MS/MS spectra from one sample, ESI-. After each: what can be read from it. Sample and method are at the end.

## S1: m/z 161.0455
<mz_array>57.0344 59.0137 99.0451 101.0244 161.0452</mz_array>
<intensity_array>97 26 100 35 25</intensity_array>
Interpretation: The ion is C6H9O5-. Class: Fatty Acyls. It comes off at 6.2 min. Collision energy 57.
Assigned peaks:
  57.0344 C3H5O-
  59.0137 C2H3O2-
  99.0451 C5H7O2- (loss of CH2O3)
  101.0244 C4H5O3- (loss of C2H4O2)
  161.0452 precursor

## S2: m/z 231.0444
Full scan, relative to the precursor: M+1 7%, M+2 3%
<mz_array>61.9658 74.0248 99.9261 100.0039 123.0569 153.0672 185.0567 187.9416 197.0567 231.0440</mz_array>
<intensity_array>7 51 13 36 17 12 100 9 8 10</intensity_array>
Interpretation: Likely formula C8H12N2O4S ([M-H]-, ion C8H11N2O4S-). Class: Carboxylic acids and derivatives. It comes off at 6.3 min. Collision energy 57.
Assigned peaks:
  74.0248 C2H4NO2-
  100.0039 C3H2NO3-
  123.0569 C6H7N2O-
  153.0672 C7H9N2O2- (loss of CH2O2S)
  185.0567 C7H9N2O4- (loss of CH2S)
  197.0567 C8H9N2O4- (loss of H2S)
  231.0440 precursor

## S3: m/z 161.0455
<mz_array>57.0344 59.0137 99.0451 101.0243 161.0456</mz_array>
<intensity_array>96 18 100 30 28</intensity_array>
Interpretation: The ion is C6H9O5-. Class: Fatty Acyls. It comes off at 6.3 min. Collision energy 57.
Assigned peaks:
  57.0344 C3H5O-
  59.0137 C2H3O2-
  99.0451 C5H7O2- (loss of CH2O3)
  101.0243 C4H5O3- (loss of C2H4O2)
  161.0456 precursor

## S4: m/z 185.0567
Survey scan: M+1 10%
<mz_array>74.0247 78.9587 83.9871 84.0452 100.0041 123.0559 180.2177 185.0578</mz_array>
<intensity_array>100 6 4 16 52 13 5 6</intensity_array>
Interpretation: The ion is C7H9N2O4-. Class: Carboxylic acids and derivatives. It comes off at 6.3 min. Collision energy 57.
Assigned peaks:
  74.0247 C2H4NO2-
  84.0452 C4H6NO-
  100.0041 C3H2NO3- (loss of C4H7NO)
  123.0559 C6H7N2O- (loss of CH2O3)
  185.0578 precursor

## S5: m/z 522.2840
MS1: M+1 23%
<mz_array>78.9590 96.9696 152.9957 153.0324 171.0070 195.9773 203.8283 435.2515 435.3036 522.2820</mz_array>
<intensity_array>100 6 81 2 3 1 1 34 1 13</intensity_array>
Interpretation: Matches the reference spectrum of LPS 18:1: C24H46NO9P, ion [M-H]-. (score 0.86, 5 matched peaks). It comes off at 6.4 min. Collision energy 57.
Assigned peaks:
  78.9590 O3P-
  96.9696 H2O4P-
  152.9957 C3H6O5P-
  171.0070 C3H8O6P-
  435.2515 C21H40O7P- (loss of C3H5NO2)
  522.2820 precursor

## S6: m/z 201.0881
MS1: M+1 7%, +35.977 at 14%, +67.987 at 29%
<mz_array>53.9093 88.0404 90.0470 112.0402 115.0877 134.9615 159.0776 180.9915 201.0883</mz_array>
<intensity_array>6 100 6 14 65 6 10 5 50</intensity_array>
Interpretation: The ion is C8H13N2O4-. It comes off at 6.4 min. Collision energy 57.
Assigned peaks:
  88.0404 C3H6NO2-
  112.0402 C5H6NO2- (loss of C3H7NO2)
  115.0877 C5H11N2O- (loss of C3H2O3)
  159.0776 C6H11N2O3- (loss of C2H2O)
  201.0883 precursor

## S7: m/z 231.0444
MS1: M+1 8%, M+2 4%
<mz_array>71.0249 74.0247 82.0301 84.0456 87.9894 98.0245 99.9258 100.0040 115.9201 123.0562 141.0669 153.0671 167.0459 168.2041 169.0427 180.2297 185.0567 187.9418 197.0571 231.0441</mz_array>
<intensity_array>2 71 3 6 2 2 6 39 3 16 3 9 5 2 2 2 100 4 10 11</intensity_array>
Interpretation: Likely formula C8H12N2O4S ([M-H]-, ion C8H11N2O4S-). Class: Carboxylic acids and derivatives. It comes off at 6.4 min. Collision energy 57.
Assigned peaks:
  74.0247 C2H4NO2-
  84.0456 C4H6NO-
  100.0040 C3H2NO3-
  123.0562 C6H7N2O-
  153.0671 C7H9N2O2- (loss of CH2O2S)
  167.0459 C7H7N2O3- (loss of CH4OS)
  185.0567 C7H9N2O4- (loss of CH2S)
  197.0571 C8H9N2O4- (loss of H2S)
  231.0441 precursor

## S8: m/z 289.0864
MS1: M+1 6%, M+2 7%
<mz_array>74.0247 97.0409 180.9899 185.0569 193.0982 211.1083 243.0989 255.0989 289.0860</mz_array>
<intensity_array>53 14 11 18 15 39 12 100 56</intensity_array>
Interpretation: Likely formula C11H18N2O5S ([M-H]-, ion C11H17N2O5S-). Class: Carboxylic acids and derivatives. It comes off at 6.4 min. Collision energy 57.
Assigned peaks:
  74.0247 C2H4NO2-
  97.0409 C4H5N2O-
  185.0569 C7H9N2O4-
  193.0982 C10H13N2O2- (loss of CH4O3S)
  211.1083 C10H15N2O3- (loss of CH2O2S)
  243.0989 C10H15N2O5- (loss of CH2S)
  255.0989 C11H15N2O5- (loss of H2S)
  289.0860 precursor
Candidates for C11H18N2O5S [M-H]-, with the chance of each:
  CC(=O)CCCC(=O)NC(CS)C(=O)NCC(=O)O 7%
  CC(C=O)CCC(=O)NC(CS)C(=O)NCC(=O)O 4%
  something else 89%

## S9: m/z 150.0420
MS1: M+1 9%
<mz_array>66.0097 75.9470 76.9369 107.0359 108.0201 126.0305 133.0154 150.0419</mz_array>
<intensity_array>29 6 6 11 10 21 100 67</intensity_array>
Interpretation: Neutral formula C5H5N5O ([M-H]-); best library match guanine, SMILES Nc1nc(=O)c2[nH]cnc2[nH]1. Belongs to Organoheterocyclic compounds / Imidazopyrimidines. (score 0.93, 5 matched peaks). It comes off at 6.4 min. Collision energy 57.
Assigned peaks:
  107.0359 C4H3N4- (loss of HNCO)
  108.0201 C4H2N3O- (loss of CH2N2)
  150.0419 precursor

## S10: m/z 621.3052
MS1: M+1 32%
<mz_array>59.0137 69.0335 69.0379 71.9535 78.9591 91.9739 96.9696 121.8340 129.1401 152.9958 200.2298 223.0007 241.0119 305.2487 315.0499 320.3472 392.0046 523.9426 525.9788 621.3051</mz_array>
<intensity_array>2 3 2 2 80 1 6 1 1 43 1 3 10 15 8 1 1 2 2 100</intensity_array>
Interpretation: Lipid: LPI 20:3 (C29H51O12P, [M-H]-). It comes off at 6.4 min. Collision energy 57.
Assigned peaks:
  78.9591 O3P-
  96.9696 H2O4P-
  152.9958 C3H6O5P-
  241.0119 C6H10O8P-
  305.2487 C20H33O2-
  315.0499 C16H11O7-
  621.3051 precursor

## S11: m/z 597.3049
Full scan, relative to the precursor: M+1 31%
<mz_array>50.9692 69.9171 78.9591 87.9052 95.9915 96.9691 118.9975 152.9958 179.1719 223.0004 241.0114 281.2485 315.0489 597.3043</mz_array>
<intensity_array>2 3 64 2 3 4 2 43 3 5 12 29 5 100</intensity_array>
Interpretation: Level 3: LPI 18:1 | C27H51O12P | [M-H]-. It comes off at 6.5 min. Collision energy 57.
Assigned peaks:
  78.9591 O3P-
  96.9691 H2O4P-
  152.9958 C3H6O5P-
  223.0004 C6H8O7P-
  241.0114 C6H10O8P-
  281.2485 C18H33O2-
  315.0489 C9H16O10P-
  597.3043 precursor

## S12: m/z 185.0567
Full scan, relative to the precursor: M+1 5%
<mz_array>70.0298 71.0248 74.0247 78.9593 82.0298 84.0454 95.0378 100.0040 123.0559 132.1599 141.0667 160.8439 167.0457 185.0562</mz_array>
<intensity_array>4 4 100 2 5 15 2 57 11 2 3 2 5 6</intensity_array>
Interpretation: The ion is C7H9N2O4-. Class: Carboxylic acids and derivatives. May be an in-source fragment. It comes off at 6.5 min. Collision energy 57.
Assigned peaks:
  70.0298 C3H4NO-
  71.0248 C2H3N2O-
  74.0247 C2H4NO2-
  82.0298 C4H4NO-
  84.0454 C4H6NO-
  100.0040 C3H2NO3- (loss of C4H7NO)
  123.0559 C6H7N2O- (loss of CH2O3)
  167.0457 C7H7N2O3- (loss of H2O)
  185.0562 precursor

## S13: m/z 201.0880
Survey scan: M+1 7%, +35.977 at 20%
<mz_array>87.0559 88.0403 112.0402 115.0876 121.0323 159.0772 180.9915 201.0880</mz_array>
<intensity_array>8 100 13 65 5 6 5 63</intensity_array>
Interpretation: The ion is C8H13N2O4-. Class: Carboxylic acids and derivatives. It comes off at 6.5 min. Collision energy 57.
Assigned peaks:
  87.0559 C3H7N2O-
  88.0403 C3H6NO2-
  112.0402 C5H6NO2- (loss of C3H7NO2)
  115.0876 C5H11N2O- (loss of C3H2O3)
  159.0772 C6H11N2O3- (loss of C2H2O)
  201.0880 precursor

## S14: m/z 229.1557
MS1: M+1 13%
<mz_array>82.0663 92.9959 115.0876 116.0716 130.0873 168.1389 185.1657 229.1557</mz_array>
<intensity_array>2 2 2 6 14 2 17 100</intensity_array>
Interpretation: Likely formula C11H22N2O3 ([M-H]-, ion C11H21N2O3-). It comes off at 6.5 min. Collision energy 57.
Assigned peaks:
  82.0663 C5H8N-
  115.0876 C5H11N2O-
  116.0716 C5H10NO2-
  130.0873 C6H12NO2- (loss of C5H9NO)
  168.1389 C10H18NO- (loss of CH3NO2)
  185.1657 C10H21N2O- (loss of CO2)
  229.1557 precursor
Candidates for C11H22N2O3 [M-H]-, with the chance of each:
  Valylleucine, CC(C)CC(NC(=O)C(N)C(C)C)C(=O)O 24%
  ValylIsoleucine, CCC(C)C(NC(=O)C(N)C(C)C)C(=O)O 15%
  Leucylvaline, CC(C)CC(N)C(=O)NC(C(=O)O)C(C)C 3%
  something else 58%

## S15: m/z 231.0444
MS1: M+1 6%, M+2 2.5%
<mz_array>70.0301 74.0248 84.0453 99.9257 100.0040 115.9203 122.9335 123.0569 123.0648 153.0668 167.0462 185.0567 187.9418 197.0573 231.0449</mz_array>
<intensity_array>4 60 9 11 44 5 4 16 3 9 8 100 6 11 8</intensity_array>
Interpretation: Likely formula C8H12N2O4S ([M-H]-, ion C8H11N2O4S-). Class: Carboxylic acids and derivatives. It comes off at 6.5 min. Collision energy 57.
Assigned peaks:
  70.0301 C3H4NO-
  74.0248 C2H4NO2-
  84.0453 C4H6NO-
  100.0040 C3H2NO3-
  123.0569 C6H7N2O-
  153.0668 C7H9N2O2- (loss of CH2O2S)
  167.0462 C7H7N2O3- (loss of CH4OS)
  185.0567 C7H9N2O4- (loss of CH2S)
  197.0573 C8H9N2O4- (loss of H2S)
  231.0449 precursor

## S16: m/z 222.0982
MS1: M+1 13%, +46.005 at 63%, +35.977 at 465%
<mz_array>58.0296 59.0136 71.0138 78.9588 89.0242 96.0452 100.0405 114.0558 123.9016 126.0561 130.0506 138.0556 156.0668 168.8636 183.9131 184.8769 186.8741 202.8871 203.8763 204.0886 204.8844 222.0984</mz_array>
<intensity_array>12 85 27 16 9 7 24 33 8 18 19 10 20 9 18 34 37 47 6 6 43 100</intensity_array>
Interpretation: Likely formula C8H17NO6 ([M-H]-, ion C8H16NO6-). Class: Organooxygen compounds. It comes off at 7.3 min. Collision energy 57.
Assigned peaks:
  58.0296 C2H4NO-
  59.0136 C2H3O2-
  71.0138 C3H3O2-
  89.0242 C3H5O3-
  96.0452 C5H6NO-
  100.0405 C4H6NO2-
  114.0558 C5H8NO2-
  126.0561 C6H8NO2- (loss of C2H8O4)
  130.0506 C5H8NO3- (loss of C3H8O3)
  138.0556 C7H8NO2- (loss of CH8O4)
  156.0668 C7H10NO3- (loss of CH6O3)
  222.0984 precursor
Candidates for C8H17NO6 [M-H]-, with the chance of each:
  N-(1,3,4,5,6-pentahydroxyhexan-2-yl)acetamide, CC(=O)NC(CO)C(O)C(O)C(O)CO 37%
  N-[(2S,3R,4R,5R)-2,3,4,5,6-pentahydroxyhexyl]acetamide, CC(=O)NCC(O)C(O)C(O)C(O)CO 18%
  CC(=O)NC(CO)C(O)C(CO)OCO 5%
  something else 40%

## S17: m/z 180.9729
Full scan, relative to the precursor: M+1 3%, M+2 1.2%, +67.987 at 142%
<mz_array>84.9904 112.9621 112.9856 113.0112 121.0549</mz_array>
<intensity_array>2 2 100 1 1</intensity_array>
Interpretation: Likely formula C2HF3O2 ([M-H+HCOONa]-, ion C3HF3NaO4-). Another ion of the same compound would help confirm this. It comes off at 7.5 min. Collision energy 57.
Assigned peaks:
  112.9856 C2F3O2- (loss of CHNaO2)

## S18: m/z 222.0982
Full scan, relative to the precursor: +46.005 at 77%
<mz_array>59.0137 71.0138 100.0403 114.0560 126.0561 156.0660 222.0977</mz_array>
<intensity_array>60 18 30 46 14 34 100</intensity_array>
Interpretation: Likely formula C8H17NO6 ([M-H]-, ion C8H16NO6-). Class: Organooxygen compounds. It comes off at 7.6 min. Collision energy 57.
Assigned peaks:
  59.0137 C2H3O2-
  71.0138 C3H3O2-
  100.0403 C4H6NO2-
  114.0560 C5H8NO2-
  126.0561 C6H8NO2- (loss of C2H8O4)
  156.0660 C7H10NO3- (loss of CH6O3)
  222.0977 precursor
Candidates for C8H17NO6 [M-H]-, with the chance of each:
  N-(1,3,4,5,6-pentahydroxyhexan-2-yl)acetamide, CC(=O)NC(CO)C(O)C(O)C(O)CO 41%
  N-[(2S,3R,4R,5R)-2,3,4,5,6-pentahydroxyhexyl]acetamide, CC(=O)NCC(O)C(O)C(O)C(O)CO 3%
  CC(=O)NC(CO)C(O)C(CO)OCO 3%
  something else 53%

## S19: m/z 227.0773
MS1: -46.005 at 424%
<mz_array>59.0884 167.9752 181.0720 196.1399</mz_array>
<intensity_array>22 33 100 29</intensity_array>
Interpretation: The ion is C7H15O8-. It comes off at 7.8 min. Collision energy 57.
Assigned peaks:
  181.0720 C6H13O6- (loss of CH2O2)

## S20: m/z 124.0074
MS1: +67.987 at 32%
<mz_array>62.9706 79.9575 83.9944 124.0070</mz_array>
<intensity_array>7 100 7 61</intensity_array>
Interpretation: Likely formula C2H7NO3S ([M-H]-, ion C2H6NO3S-). It comes off at 7.8 min. Collision energy 57.
Candidates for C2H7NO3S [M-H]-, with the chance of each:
  Taurine, NCCS(=O)(=O)O 32%
  something else 68%

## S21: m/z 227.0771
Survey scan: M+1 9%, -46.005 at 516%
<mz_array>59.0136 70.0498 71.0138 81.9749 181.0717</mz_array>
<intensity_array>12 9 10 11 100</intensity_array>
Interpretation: The ion is C7H15O8-. Class: Organooxygen compounds. It comes off at 7.8 min. Collision energy 57.
Assigned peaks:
  59.0136 C2H3O2-
  71.0138 C3H3O2-
  181.0717 C6H13O6- (loss of CH2O2)

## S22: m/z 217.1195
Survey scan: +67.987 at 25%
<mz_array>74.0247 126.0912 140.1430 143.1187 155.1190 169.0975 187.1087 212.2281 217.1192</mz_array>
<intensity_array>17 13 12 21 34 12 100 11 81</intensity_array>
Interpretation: Likely formula C9H18N2O4 ([M-H]-, ion C9H17N2O4-). Class: Carboxylic acids and derivatives. It comes off at 7.9 min. Collision energy 57.
Assigned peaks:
  74.0247 C2H4NO2-
  143.1187 C7H15N2O- (loss of C2H2O3)
  155.1190 C8H15N2O- (loss of CH2O3)
  169.0975 C8H13N2O2- (loss of CH4O2)
  187.1087 C8H15N2O3- (loss of CH2O)
  217.1192 precursor
Candidates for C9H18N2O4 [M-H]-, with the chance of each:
  Leu-Ser, CC(C)CC(N)C(=O)NC(CO)C(=O)O 16%
  isoleucylserine, CCC(C)C(N)C(=O)NC(CO)C(=O)O 11%
  something else 73%

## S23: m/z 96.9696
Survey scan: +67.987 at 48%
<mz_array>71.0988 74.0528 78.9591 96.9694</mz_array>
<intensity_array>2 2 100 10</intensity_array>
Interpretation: The ion is H2O4P-. May be an in-source fragment. It comes off at 7.9 min. Collision energy 57.
Assigned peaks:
  78.9591 O3P- (loss of H2O)
  96.9694 precursor

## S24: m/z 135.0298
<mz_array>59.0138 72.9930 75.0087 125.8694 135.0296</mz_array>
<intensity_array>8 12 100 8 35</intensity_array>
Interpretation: The ion is C4H7O5-. Class: Organooxygen compounds. It comes off at 8.0 min. Collision energy 57.
Assigned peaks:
  59.0138 C2H3O2- (loss of C2H4O3)
  72.9930 C2HO3- (loss of C2H6O2)
  75.0087 C2H3O3- (loss of C2H4O2)
  135.0296 precursor

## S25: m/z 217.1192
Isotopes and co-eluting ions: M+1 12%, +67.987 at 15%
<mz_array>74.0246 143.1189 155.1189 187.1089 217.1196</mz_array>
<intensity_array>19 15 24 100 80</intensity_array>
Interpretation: Likely formula C9H18N2O4 ([M-H]-, ion C9H17N2O4-). Class: Carboxylic acids and derivatives. It comes off at 8.0 min. Collision energy 57.
Assigned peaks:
  74.0246 C2H4NO2-
  143.1189 C7H15N2O- (loss of C2H2O3)
  155.1189 C8H15N2O- (loss of CH2O3)
  187.1089 C8H15N2O3- (loss of CH2O)
  217.1196 precursor
Candidates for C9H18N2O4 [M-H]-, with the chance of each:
  Leu-Ser, CC(C)CC(N)C(=O)NC(CO)C(=O)O 16%
  isoleucylserine, CCC(C)C(N)C(=O)NC(CO)C(=O)O 11%
  something else 73%

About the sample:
Source: Homo sapiens; Rickettsia parkeri
Instrument: Thermo Q Exactive HF hybrid Orbitrap
Study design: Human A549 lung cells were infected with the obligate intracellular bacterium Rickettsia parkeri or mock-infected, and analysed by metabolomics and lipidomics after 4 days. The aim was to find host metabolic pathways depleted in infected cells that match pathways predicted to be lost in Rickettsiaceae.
Time: 4 days
Treatment: Rickettsia parkeri infection
Strain: A549
Material: A549 cells
Run details: genotype: Rickettsia parkeri & human
Title: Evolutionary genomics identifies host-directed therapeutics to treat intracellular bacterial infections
